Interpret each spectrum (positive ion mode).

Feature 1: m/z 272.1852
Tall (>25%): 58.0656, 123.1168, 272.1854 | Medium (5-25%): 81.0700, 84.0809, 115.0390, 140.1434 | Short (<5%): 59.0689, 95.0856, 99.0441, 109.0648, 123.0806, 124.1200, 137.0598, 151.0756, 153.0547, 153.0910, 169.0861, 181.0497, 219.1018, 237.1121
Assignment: C14H26NO4+; most likely C14H25NO4 as [M+H]+. No structure assigned. (p = 0.94). RT = 1.7 min.
Ranked candidates for C14H25NO4 [M+H]+: COC(=O)CCC(=O)OC1CC(C)(C)NC(C)(C)C1: 0.25 | CC1(C)CC(OC(=O)CCCC(=O)O)CC(C)(C)N1: 0.23 | CC(CC(=O)OC1CC(C)(C)NC(C)(C)C1)C(=O)O: 0.04 | none of these: 0.48

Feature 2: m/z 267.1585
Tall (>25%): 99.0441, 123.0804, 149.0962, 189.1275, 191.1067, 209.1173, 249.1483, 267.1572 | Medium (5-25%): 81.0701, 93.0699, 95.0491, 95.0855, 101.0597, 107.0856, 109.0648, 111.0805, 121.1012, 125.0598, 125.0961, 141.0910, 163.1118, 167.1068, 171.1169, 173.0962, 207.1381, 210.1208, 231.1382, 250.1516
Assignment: The ion is C15H23O4+. (p = 1.00). RT = 1.7 min

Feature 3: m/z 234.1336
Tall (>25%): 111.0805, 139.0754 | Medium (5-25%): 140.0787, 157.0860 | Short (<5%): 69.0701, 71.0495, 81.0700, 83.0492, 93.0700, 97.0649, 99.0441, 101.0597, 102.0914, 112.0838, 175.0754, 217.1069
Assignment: C10H20NO5+; most likely C10H16O5 as [M+NH4]+. No structure assigned. (p = 0.98). RT = 1.7 min

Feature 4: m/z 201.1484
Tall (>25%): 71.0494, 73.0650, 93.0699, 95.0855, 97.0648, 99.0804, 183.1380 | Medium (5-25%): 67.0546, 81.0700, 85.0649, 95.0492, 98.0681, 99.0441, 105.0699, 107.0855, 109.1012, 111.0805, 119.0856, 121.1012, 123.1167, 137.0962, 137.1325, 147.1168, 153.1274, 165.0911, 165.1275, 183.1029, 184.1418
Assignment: C11H21O3+; most likely C11H20O3 as [M+H]+. No structure assigned. (p = 0.87). RT = 1.7 min

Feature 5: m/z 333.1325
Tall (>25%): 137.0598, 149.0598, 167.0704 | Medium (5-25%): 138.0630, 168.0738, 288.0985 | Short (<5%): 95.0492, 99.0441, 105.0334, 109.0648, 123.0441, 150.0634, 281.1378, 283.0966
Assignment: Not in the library, but it fragments like Epiafzelechin Trimethyl Ether (COc1ccc(C2Oc3cc(OC)cc(OC)c3CC2O)cc1) offset by +15.9949 = +O. Ion C18H21O6+, neutral C18H20O6. The scaffold is a hypothesis. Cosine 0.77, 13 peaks. RT = 1.5 min

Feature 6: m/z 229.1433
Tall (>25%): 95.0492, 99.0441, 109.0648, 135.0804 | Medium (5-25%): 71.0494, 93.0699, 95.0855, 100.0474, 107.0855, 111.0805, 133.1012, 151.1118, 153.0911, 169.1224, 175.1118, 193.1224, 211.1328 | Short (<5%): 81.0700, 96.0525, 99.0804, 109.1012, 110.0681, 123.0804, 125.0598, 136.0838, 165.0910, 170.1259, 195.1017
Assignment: C12H21O4+; most likely C12H20O4 as [M+H]+. No structure assigned. (p = 0.96). RT = 1.7 min

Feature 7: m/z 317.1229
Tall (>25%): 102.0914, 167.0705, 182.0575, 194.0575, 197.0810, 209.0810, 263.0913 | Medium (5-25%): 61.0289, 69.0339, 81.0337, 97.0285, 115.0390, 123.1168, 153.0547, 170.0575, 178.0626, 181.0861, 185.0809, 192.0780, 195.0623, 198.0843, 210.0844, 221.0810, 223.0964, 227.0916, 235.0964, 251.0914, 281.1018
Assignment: C14H21O8+; most likely C14H20O8 as [M+H]+. No structure assigned. (p = 0.96). RT = 1.6 min

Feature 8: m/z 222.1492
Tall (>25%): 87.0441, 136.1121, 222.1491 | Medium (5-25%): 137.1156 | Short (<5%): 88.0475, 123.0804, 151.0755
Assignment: The ion is C13H20NO2+. (p = 1.00). RT = 1.6 min

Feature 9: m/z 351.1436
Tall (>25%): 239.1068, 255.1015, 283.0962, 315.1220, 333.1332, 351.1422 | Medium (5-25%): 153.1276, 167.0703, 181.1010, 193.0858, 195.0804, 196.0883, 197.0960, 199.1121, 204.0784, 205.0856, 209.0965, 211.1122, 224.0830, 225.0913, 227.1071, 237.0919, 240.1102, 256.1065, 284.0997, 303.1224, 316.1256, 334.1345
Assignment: Precursor ion composition C18H23O7+; no structure assigned. RT = 1.7 min

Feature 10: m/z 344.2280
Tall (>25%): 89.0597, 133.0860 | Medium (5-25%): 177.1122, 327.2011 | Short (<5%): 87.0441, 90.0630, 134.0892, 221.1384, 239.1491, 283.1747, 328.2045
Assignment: C14H30O8, seen as [M+NH4]+; assigned to heptaethylene glycol, OCCOCCOCCOCCOCCOCCOCCO. Class: Organooxygen compounds. (p = 0.96). RT = 1.7 min.
Ranked candidates for C14H30O8 [M+NH4]+: heptaethylene glycol, OCCOCCOCCOCCOCCOCCOCCO: 0.96 | none of these: 0.04

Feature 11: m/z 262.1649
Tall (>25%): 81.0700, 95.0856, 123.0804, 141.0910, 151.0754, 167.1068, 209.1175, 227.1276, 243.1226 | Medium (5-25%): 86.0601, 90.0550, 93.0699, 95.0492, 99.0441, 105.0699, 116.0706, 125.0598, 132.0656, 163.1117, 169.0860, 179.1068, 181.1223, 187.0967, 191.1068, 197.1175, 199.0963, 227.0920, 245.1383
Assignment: The ion is C12H24NO5+. (p = 1.00). RT = 1.7 min

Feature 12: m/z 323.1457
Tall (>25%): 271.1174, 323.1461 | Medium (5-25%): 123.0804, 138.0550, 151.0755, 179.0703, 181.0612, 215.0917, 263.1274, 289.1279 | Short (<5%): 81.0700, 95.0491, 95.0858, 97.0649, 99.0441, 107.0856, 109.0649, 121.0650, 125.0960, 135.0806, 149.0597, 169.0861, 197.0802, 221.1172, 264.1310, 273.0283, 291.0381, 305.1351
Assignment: C15H24NaO6+; most likely C15H24O6 as [M+Na]+. No structure assigned. (p = 0.98). RT = 1.7 min

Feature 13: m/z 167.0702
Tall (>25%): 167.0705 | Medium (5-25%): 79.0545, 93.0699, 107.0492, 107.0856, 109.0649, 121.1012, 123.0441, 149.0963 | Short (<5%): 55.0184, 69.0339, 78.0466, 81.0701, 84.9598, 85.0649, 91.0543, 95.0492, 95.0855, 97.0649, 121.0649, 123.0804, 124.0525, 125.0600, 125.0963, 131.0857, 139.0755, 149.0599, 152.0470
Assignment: The ion is C9H11O3+. (p = 1.00) Possibly an in-source product of scan 7. RT = 1.6 min

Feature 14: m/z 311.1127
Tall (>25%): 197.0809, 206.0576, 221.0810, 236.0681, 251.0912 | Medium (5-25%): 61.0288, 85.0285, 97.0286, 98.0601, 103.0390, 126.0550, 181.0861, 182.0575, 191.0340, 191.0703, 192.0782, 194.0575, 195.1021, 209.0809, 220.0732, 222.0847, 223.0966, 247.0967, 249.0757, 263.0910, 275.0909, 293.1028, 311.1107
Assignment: The ion is C15H19O7+. (p = 0.99). RT = 1.6 min

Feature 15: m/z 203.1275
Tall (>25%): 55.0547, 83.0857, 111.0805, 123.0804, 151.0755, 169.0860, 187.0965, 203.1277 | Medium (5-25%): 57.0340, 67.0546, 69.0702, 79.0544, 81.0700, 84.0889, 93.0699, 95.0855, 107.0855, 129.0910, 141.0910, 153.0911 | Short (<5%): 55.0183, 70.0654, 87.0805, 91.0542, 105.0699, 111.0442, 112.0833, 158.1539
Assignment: The ion is C10H19O4+. (p = 0.98). RT = 1.6 min

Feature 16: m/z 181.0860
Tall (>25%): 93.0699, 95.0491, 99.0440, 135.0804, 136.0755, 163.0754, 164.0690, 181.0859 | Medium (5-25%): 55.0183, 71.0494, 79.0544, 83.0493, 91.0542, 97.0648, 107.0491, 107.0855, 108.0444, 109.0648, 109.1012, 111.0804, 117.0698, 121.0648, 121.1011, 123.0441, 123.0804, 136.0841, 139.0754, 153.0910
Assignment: The ion is C10H13O3+. (p = 1.00). RT = 1.7 min

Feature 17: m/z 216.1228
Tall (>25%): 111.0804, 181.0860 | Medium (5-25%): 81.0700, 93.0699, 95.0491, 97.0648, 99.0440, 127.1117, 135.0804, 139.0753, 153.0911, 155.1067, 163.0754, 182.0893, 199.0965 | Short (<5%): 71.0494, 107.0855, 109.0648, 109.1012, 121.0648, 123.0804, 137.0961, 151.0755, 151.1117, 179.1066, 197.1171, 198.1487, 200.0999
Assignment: The ion is C10H18NO4+. (p = 1.00). RT = 1.7 min

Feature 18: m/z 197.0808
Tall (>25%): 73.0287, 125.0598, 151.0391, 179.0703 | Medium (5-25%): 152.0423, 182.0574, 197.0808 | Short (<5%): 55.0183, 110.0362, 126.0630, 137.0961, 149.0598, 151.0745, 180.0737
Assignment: The ion is C10H13O4+. (p = 1.00). RT = 1.6 min

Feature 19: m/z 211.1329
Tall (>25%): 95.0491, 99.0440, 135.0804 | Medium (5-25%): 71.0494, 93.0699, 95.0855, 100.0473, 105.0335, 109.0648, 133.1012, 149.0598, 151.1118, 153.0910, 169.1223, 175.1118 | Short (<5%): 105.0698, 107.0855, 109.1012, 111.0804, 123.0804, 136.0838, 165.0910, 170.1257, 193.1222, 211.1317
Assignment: The ion is C12H19O3+. (p = 1.00). RT = 1.7 min

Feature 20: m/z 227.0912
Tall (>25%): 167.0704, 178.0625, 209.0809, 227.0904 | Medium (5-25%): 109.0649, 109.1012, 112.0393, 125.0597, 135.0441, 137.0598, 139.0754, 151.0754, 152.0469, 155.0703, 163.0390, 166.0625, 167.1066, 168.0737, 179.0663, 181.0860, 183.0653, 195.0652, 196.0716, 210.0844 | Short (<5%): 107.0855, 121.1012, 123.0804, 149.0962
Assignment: The ion is C11H15O5+. (p = 1.00). RT = 1.6 min

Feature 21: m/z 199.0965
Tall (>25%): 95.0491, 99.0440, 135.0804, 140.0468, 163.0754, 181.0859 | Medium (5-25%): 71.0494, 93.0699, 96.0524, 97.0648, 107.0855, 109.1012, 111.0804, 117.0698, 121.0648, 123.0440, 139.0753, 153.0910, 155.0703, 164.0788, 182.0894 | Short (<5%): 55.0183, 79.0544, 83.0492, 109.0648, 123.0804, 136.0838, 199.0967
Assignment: The ion is C10H15O4+. (p = 1.00) May be an in-source fragment of scan 17. RT = 1.7 min

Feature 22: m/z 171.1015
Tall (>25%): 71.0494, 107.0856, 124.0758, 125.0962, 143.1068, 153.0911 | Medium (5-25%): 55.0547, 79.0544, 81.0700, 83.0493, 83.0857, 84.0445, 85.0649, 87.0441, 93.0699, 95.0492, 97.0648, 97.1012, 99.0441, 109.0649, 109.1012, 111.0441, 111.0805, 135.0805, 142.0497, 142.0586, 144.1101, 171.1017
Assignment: The ion is C9H15O3+. (p = 1.00). RT = 1.7 min

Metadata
Organism or sample type: Homo sapiens
Instrument: Q Exactive
Study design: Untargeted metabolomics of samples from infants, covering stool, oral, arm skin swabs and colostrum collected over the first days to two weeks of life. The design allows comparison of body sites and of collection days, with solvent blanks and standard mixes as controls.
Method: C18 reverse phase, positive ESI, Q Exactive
Material: oral cavity swab
Time: day 8
Extract: ethanol-water (9:1)
